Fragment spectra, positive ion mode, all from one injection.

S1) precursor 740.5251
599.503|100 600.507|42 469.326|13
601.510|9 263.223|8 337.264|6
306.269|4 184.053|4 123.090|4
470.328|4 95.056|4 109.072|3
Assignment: PE 36:4, C41H74NO8P, [M+H]+; phosphatidylethanolamine by its class-specific fragments. RT 5.7 min.
Peak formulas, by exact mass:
599.503 C39H67O4+ loss of C2H8NO4P

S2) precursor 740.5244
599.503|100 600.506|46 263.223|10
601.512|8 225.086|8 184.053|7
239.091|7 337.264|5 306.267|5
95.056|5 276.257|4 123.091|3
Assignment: Fragments are those of a phosphatidylethanolamine. Mass fits PE 36:4, C41H74NO8P, as [M+H]+. RT 6.2 min.
Peak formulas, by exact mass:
239.091 C12H15O5+
263.223 C14H31O4+
599.503 C39H67O4+ loss of C2H8NO4P

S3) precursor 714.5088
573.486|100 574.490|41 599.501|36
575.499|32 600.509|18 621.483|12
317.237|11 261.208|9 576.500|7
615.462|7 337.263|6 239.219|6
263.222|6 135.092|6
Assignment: PE 34:3, C39H72NO8P, [M+H]+; phosphatidylethanolamine by its class-specific fragments. Sum composition; the individual chains are not resolved. RT 6.6 min.
Peak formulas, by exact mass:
263.222 C14H31O4+
573.486 C37H65O4+ loss of C2H8NO4P
600.509 C35H71NO4P+ loss of C4H2O4
621.483 C34H70O7P+ loss of C5H3NO

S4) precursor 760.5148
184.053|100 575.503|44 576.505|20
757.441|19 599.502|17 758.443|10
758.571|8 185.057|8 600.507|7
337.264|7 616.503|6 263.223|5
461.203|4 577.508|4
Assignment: PS 34:2, C40H74NO10P, [M+H]+; phosphatidylserine by its class-specific fragments. RT 7.0 min.
Peak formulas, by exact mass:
263.223 C14H31O4+
575.503 C37H67O4+ loss of C3H8NO6P
599.502 C39H67O4+ loss of CH8NO6P
616.503 C35H71NO5P+ loss of C5H4O5

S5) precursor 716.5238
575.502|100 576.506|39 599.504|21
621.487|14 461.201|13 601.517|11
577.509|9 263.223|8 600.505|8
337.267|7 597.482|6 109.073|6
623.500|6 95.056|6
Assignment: PE 34:2, C39H74NO8P, [M+H]+; phosphatidylethanolamine by its class-specific fragments. RT 7.4 min.
Peak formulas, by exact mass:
263.223 C14H31O4+
575.502 C37H67O4+ loss of C2H8NO4P
621.487 C34H70O7P+ loss of C5H5NO
623.500 C34H72O7P+ loss of C5H3NO

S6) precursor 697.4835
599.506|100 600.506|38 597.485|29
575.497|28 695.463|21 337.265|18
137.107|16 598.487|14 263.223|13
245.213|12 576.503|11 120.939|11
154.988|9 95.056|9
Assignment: Ion C39H70O8P+, likely [M+H]+ of C39H69O8P; structure open. Likely class: Glycerophospholipids. Confidence 0.92. RT 8.7 min.
Peak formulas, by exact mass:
263.223 C14H31O4+
597.485 C39H65O4+ loss of H5O4P
599.506 C39H67O4+ loss of H3PO4

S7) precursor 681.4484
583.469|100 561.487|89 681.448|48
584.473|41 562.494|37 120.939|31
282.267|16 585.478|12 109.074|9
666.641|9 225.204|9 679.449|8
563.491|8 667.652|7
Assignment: [M+Na]+ of PA 33:2, C36H67O8P. Confidence 0.92. RT 9.1 min.
Peak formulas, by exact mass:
561.487 C34H66NaO4+ loss of C2HO4P
583.469 C36H64NaO4+ loss of H3PO4
681.448 C36H67NaO8P+ precursor

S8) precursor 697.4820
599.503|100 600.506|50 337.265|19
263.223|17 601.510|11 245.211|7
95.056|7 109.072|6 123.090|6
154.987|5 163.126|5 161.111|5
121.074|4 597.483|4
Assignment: Ion C39H70O8P+, likely [M+H]+ of C39H69O8P; structure open. Likely class: Glycerophospholipids. Confidence 0.94. RT 9.3 min.
Peak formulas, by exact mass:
245.211 C14H29O3+
263.223 C14H31O4+
599.503 C39H67O4+ loss of H3PO4

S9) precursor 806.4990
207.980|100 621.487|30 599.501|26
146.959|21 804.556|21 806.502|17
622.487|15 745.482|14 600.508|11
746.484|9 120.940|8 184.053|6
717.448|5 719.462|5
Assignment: Fragments are those of a phosphatidylserine. Mass fits PS 38:7, C44H72NO10P, as [M+H]+. RT 9.3 min.
Peak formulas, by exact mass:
599.501 C39H67O4+
717.448 C41H66O8P+ loss of C3H7NO2
719.462 C41H68O8P+ loss of C3H5NO2
745.482 C43H70O8P+ loss of CH3NO2
806.502 C44H73NO10P+ precursor

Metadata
Organism or sample type: Agaricus semotus
Mass spectrometer: impact HD
Sample: extract: methanol; material: mushroom fruiting body tissue; setting: wild collected, mushroom festival, rural
Project: Mount Pisgah Mushrooms 2019 Samples
Accession: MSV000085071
